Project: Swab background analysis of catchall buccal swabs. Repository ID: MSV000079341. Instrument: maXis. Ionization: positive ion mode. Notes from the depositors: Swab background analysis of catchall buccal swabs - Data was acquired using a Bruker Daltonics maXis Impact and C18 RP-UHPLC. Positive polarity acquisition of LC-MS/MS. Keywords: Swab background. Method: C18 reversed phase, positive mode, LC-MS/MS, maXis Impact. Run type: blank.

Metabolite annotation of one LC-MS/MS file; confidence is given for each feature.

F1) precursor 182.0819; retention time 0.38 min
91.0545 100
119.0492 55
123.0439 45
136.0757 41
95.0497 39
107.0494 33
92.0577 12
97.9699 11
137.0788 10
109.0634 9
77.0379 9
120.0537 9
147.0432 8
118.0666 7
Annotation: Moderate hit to Tyrosine, NC(Cc1ccc(O)cc1)C(=O)O; C9H11NO3 as [M+H]+. The formula is firmer than the structure. (Carboxylic acids and derivatives).
Peak assignments: 77.0379 C6H5+ | 91.0545 C7H7+ (C2H5NO3 lost) | 95.0497 C6H7O+ (C3H5NO2 lost) | 107.0494 C7H7O+ (C2H5NO2 lost) | 109.0634 C7H9O+ (C2H3NO2 lost) | 119.0492 C8H7O+ (CH5NO2 lost) | 123.0439 C7H7O2+ (C2H5NO lost) | 136.0757 C8H10NO+ (CH2O2 lost) | 147.0432 C9H7O2+ (H2O + NH3 lost)

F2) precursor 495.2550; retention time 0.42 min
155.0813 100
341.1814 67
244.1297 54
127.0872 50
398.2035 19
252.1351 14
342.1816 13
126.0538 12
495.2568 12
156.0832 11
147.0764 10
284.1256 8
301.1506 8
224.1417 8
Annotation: Likely formula C22H34N6O7 ([M+H]+, ion C22H35N6O7+). Likely class: Polypeptides. Estimated probability 0.97.
Structure candidates for C22H34N6O7 [M+H]+, most likely first: NCC(=O)N1CCCC1C(=O)N1CCCC1C(=O)N1CCCC1C(=O)NC(CCC(N)=O)C(=O)O (in silico): 23% | not listed: 77%
Peak assignments: 127.0872 C6H11N2O+ | 147.0764 C5H11N2O3+ | 155.0813 C7H11N2O2+ | 244.1297 C10H18N3O4+ | 252.1351 C12H18N3O3+ | 398.2035 C17H28N5O6+ (C5H7NO lost) | 495.2568 C22H35N6O7+ precursor

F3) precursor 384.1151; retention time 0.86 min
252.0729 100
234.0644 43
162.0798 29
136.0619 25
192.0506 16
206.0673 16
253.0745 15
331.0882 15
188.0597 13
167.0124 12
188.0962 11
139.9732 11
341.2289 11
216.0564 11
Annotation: C14H17N5O8, seen as [M+H]+; assigned to S-N6-succinyladenosine, O=C(O)CC(Nc1ncnc2c1ncn2C1OC(CO)C(O)C1O)C(=O)O. Estimated probability 0.93.
Structure candidates for C14H17N5O8 [M+H]+, most likely first: S-N6-succinyladenosine, O=C(O)CC(Nc1ncnc2c1ncn2C1OC(CO)C(O)C1O)C(=O)O: 93% | not listed: 7%
Peak assignments: 234.0644 C9H8N5O3+ | 252.0729 C9H10N5O4+ (piece *n1cnc2c(NC(CC(=O)O)C(=O)O)ncnc21) | 331.0882 C11H15N4O8+ (C3H3N lost)

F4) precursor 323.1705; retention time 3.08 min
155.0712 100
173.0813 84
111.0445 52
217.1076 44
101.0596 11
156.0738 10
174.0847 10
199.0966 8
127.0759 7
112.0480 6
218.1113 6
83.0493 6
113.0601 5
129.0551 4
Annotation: Ion formula C14H27O8+; adduct and structure open. Likely class: Fatty Acyls. Estimated probability 0.98.
Peak assignments: 83.0493 C5H7O+ | 101.0596 C5H9O2+ | 111.0445 C6H7O2+ | 113.0601 C6H9O2+ | 127.0759 C7H11O2+ | 155.0712 C8H11O3+ | 173.0813 C8H13O4+ | 217.1076 C10H17O5+

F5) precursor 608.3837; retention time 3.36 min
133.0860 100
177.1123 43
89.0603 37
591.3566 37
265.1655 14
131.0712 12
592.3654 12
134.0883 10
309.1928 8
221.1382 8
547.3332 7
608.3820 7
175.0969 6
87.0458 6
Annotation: Formula C26H54O14, ion [M+NH4]+. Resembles HO-PEG13-OH (C(CO)OCCOCCOCCOCCOCCOCCOCCOCCOCCOCCOCCOCCO) but not peak for peak; possibly an isomer.
Peak assignments: 87.0458 C4H7O2+ | 89.0603 C4H9O2+ | 133.0860 C6H13O3+ | 177.1123 C8H17O4+ | 221.1382 C10H21O5+ | 265.1655 C12H25O6+ | 309.1928 C14H29O7+ | 608.3820 C26H58NO14+ precursor

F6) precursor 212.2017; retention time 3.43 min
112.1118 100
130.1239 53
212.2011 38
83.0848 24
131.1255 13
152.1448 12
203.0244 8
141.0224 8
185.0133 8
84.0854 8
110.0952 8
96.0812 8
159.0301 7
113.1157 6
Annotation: Likely formula C13H25NO ([M+H]+, ion C13H26NO+). Estimated probability 0.90.
Structure candidates for C13H25NO [M+H]+, most likely first: N-cyclohexyl-N-methylcyclohexanamine oxide, C[N+]([O-])(C1CCCCC1)C1CCCCC1 (in silico): 9% | 2-[cyclohexyl(methyl)amino]cyclohexan-1-ol, CN(C1CCCCC1)C1CCCCC1O: 7% | not listed: 84%
Peak assignments: 83.0848 C6H11+ | 96.0812 C6H10N+ | 110.0952 C7H12N+ | 112.1118 C7H14N+ | 130.1239 C7H16NO+ (C6H10 lost) | 152.1448 C10H18N+ (C3H8O lost) | 212.2011 C13H26NO+ precursor

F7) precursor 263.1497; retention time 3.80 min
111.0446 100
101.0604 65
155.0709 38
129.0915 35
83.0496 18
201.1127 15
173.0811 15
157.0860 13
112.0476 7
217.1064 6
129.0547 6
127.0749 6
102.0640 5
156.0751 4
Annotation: Likely formula C12H22O6 ([M+H]+, ion C12H23O6+). Likely class: Fatty Acyls. Estimated probability 0.98.
Structure candidates for C12H22O6 [M+H]+, most likely first: CCOC(=O)CCCCC(=O)OCCOCCO (in silico): 21% | not listed: 79%
Peak assignments: 83.0496 C5H7O+ | 101.0604 C5H9O2+ | 111.0446 C6H7O2+ | 127.0749 C7H11O2+ | 129.0547 C6H9O3+ | 129.0915 C7H13O2+ | 157.0860 C8H13O3+ | 173.0811 C8H13O4+ (C4H10O2 lost) | 201.1127 C10H17O4+ (C2H6O2 lost) | 217.1064 C10H17O5+ (C2H6O lost)

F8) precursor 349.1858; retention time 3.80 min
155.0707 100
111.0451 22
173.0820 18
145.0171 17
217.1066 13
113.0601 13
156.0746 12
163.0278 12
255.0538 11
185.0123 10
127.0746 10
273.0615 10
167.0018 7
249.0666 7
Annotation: Ion formula C16H29O8+; adduct and structure open. Another ion of the same compound would help confirm this. Estimated probability 0.97.
Peak assignments: 111.0451 C6H7O2+ | 113.0601 C6H9O2+ | 127.0746 C7H11O2+ | 155.0707 C8H11O3+ | 173.0820 C8H13O4+ | 217.1066 C10H17O5+

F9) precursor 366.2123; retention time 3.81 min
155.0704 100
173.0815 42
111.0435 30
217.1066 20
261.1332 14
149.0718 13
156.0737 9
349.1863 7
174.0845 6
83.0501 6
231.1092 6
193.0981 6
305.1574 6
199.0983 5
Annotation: Likely formula C16H28O8 ([M+NH4]+, ion C16H32NO8+). Estimated probability 0.95.
Peak assignments: 83.0501 C5H7O+ | 111.0435 C6H7O2+ | 155.0704 C8H11O3+ | 173.0815 C8H13O4+ | 199.0983 C10H15O4+ | 217.1066 C10H17O5+ | 261.1332 C12H21O6+ | 305.1574 C14H25O7+ (C2H7NO lost) | 349.1863 C16H29O8+ (NH3 lost)

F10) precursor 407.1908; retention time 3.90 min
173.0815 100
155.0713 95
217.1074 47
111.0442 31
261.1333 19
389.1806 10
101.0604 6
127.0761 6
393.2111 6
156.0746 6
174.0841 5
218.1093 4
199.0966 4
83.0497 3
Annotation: Likely formula C18H30O10 ([M+H]+, ion C18H31O10+). Estimated probability 0.99.
Peak assignments: 101.0604 C5H9O2+ | 111.0442 C6H7O2+ | 127.0761 C7H11O2+ | 155.0713 C8H11O3+ | 173.0815 C8H13O4+ | 199.0966 C10H15O4+ | 217.1074 C10H17O5+ | 261.1333 C12H21O6+ | 389.1806 C18H29O9+ (H2O lost)

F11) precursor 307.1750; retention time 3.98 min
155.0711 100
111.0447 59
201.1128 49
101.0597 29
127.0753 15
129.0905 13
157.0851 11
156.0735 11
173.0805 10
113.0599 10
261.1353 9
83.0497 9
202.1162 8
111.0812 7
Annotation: Likely formula C14H26O7 ([M+H]+, ion C14H27O7+). Likely class: Fatty Acyls. Estimated probability 0.95.
Structure candidates for C14H26O7 [M+H]+, most likely first: CCOC(=O)CCCCC(=O)OCCOCCOCCO (in silico): 9% | CCOCCOC(=O)CCCCC(=O)OCCOCCO (in silico): 3% | not listed: 88%
Peak assignments: 83.0497 C5H7O+ | 101.0597 C5H9O2+ | 111.0447 C6H7O2+ | 111.0812 C7H11O+ | 113.0599 C6H9O2+ | 127.0753 C7H11O2+ | 129.0905 C7H13O2+ | 155.0711 C8H11O3+ | 157.0851 C8H13O3+ | 173.0805 C8H13O4+ | 201.1128 C10H17O4+ | 261.1353 C12H21O6+ (C2H6O lost)

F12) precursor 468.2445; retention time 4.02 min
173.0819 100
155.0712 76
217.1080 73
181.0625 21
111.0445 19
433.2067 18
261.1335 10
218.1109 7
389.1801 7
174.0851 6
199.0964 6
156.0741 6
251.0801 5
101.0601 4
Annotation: Likely formula C20H34O11 ([M+NH4]+, ion C20H38NO11+). Estimated probability 0.97.
Structure candidates for C20H34O11 [M+NH4]+, most likely first: O=C(O)CCCCC(=O)OCCOCCOCCOCCOC(=O)CCCCC(=O)O: 7% | O=C(CCCCC(=O)OCCOCCOC(=O)CCCCC(=O)OCCO)OCCO (in silico): 5% | not listed: 88%
Peak assignments: 111.0445 C6H7O2+ | 155.0712 C8H11O3+ | 173.0819 C8H13O4+ | 199.0964 C10H15O4+ | 217.1080 C10H17O5+ | 261.1335 C12H21O6+ | 389.1801 C18H29O9+ (C2H9NO2 lost) | 433.2067 C20H33O10+ (H2O + NH3 lost)

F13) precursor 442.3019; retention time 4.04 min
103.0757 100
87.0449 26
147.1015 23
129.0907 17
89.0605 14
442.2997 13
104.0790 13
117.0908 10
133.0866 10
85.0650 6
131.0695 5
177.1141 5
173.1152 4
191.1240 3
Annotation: Likely formula C20H40O9 ([M+NH4]+, ion C20H44NO9+). Likely class: Organooxygen compounds. Estimated probability 0.91.
Structure candidates for C20H40O9 [M+NH4]+, most likely first: C=CCOCCOCCOCCOCCOCCOCCOCCOCCOC: 44% | COCCOCCOCCOCCOCCOCCOCCC(=O)OC(C)(C)C: 4% | C=C(C)OCCOCCOCCOCCOCCOCCOCCOCCOC (in silico): 3% | not listed: 49%
Peak assignments: 85.0650 C5H9O+ | 87.0449 C4H7O2+ | 89.0605 C4H9O2+ | 103.0757 C5H11O2+ | 117.0908 C6H13O2+ | 129.0907 C7H13O2+ | 131.0695 C6H11O3+ | 133.0866 C6H13O3+ | 147.1015 C7H15O3+ | 177.1141 C8H17O4+ | 442.2997 C20H44NO9+ precursor

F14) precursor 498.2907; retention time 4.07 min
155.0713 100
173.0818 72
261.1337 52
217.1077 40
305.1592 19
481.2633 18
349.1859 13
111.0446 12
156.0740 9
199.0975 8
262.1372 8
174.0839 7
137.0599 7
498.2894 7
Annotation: Likely formula C22H40O11 ([M+NH4]+, ion C22H44NO11+). Likely class: Carboxylic acids and derivatives. Estimated probability 0.92.
Peak assignments: 111.0446 C6H7O2+ | 137.0599 C8H9O2+ | 155.0713 C8H11O3+ | 173.0818 C8H13O4+ | 199.0975 C10H15O4+ | 217.1077 C10H17O5+ | 261.1337 C12H21O6+ | 305.1592 C14H25O7+ | 349.1859 C16H29O8+ | 481.2633 C22H41O11+ (NH3 lost) | 498.2894 C22H44NO11+ precursor

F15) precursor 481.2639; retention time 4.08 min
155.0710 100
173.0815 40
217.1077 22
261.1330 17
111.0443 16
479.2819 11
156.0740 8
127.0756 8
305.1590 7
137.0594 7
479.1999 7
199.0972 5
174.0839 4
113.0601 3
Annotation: Likely formula C22H40O11 ([M+H]+, ion C22H41O11+). Estimated probability 0.90.
Structure candidates, most likely first: O=C1CCCCC(=O)OCCOCCOCCOCCOCCOCCOCCOCCO1 as [M+H]+ (in silico): 9% | O=C(CCCCC(=O)OCCOCCOCCOCCO)OCCOCCOCCOCCO as [M+H-H2O]+: 4% | not listed: 87%
Peak assignments: 111.0443 C6H7O2+ | 127.0756 C7H11O2+ | 137.0594 C8H9O2+ | 155.0710 C8H11O3+ | 173.0815 C8H13O4+ | 199.0972 C10H15O4+ | 217.1077 C10H17O5+ | 261.1330 C12H21O6+ | 305.1590 C14H25O7+

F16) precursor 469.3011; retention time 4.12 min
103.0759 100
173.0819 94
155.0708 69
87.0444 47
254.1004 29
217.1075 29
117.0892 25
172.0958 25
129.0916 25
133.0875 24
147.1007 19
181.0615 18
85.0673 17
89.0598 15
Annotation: Ion formula C22H45O10+; adduct and structure open. Another ion of the same compound would help confirm this. Estimated probability 0.98.
Peak assignments: 87.0444 C4H7O2+ | 89.0598 C4H9O2+ | 103.0759 C5H11O2+ | 129.0916 C7H13O2+ | 133.0875 C6H13O3+ | 147.1007 C7H15O3+ | 155.0708 C8H11O3+ | 173.0819 C8H13O4+ | 217.1075 C10H17O5+

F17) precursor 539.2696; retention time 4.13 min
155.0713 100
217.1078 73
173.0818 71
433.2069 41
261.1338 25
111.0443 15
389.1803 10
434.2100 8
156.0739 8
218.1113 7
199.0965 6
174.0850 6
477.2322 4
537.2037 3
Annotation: Likely formula C24H42O13 ([M+H]+, ion C24H43O13+). Likely class: Carboxylic acids and derivatives. Estimated probability 0.99.
Structure candidates for C24H42O13 [M+H]+, most likely first: O=C(CCCCC(=O)OCCOCCOC(=O)CCCCC(=O)OCCOCCO)OCCOCCO (in silico): 13% | not listed: 87%
Peak assignments: 111.0443 C6H7O2+ | 155.0713 C8H11O3+ | 173.0818 C8H13O4+ | 199.0965 C10H15O4+ | 217.1078 C10H17O5+ | 261.1338 C12H21O6+ | 389.1803 C18H29O9+ | 433.2069 C20H33O10+

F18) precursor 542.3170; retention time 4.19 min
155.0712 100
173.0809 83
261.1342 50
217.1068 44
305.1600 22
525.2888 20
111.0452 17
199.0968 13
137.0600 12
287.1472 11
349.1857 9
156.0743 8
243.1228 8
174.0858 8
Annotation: Likely formula C24H44O12 ([M+NH4]+, ion C24H48NO12+). Likely class: Carboxylic acids and derivatives. Estimated probability 0.92.
Peak assignments: 111.0452 C6H7O2+ | 137.0600 C8H9O2+ | 155.0712 C8H11O3+ | 173.0809 C8H13O4+ | 199.0968 C10H15O4+ | 217.1068 C10H17O5+ | 243.1228 C12H19O5+ | 261.1342 C12H21O6+ | 287.1472 C14H23O6+ | 305.1600 C14H25O7+ | 349.1857 C16H29O8+ | 525.2888 C24H45O12+ (NH3 lost)

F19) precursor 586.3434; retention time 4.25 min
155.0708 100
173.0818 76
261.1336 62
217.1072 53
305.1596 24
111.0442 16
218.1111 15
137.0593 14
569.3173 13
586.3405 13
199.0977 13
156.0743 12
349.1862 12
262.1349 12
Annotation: Likely formula C26H48O13 ([M+NH4]+, ion C26H52NO13+). Estimated probability 0.90.
Peak assignments: 111.0442 C6H7O2+ | 137.0593 C8H9O2+ | 155.0708 C8H11O3+ | 173.0818 C8H13O4+ | 199.0977 C10H15O4+ | 217.1072 C10H17O5+ | 261.1336 C12H21O6+ | 305.1596 C14H25O7+ | 349.1862 C16H29O8+ | 569.3173 C26H49O13+ (NH3 lost) | 586.3405 C26H52NO13+ precursor

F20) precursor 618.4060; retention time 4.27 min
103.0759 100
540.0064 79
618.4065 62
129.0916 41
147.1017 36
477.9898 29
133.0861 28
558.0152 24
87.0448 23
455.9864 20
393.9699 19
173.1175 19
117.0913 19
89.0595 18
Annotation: Likely formula C28H56O13 ([M+NH4]+, ion C28H60NO13+). Estimated probability 0.99.
Structure candidates for C28H56O13 [M+NH4]+, most likely first: C=CCOCCOCCOCCOCCOCCOCCOCCOCCOCCOCCOCCOCCOC: 25% | not listed: 75%
Peak assignments: 87.0448 C4H7O2+ | 89.0595 C4H9O2+ | 103.0759 C5H11O2+ | 117.0913 C6H13O2+ | 129.0916 C7H13O2+ | 133.0861 C6H13O3+ | 147.1017 C7H15O3+ | 173.1175 C9H17O3+ | 618.4065 C28H60NO13+ precursor
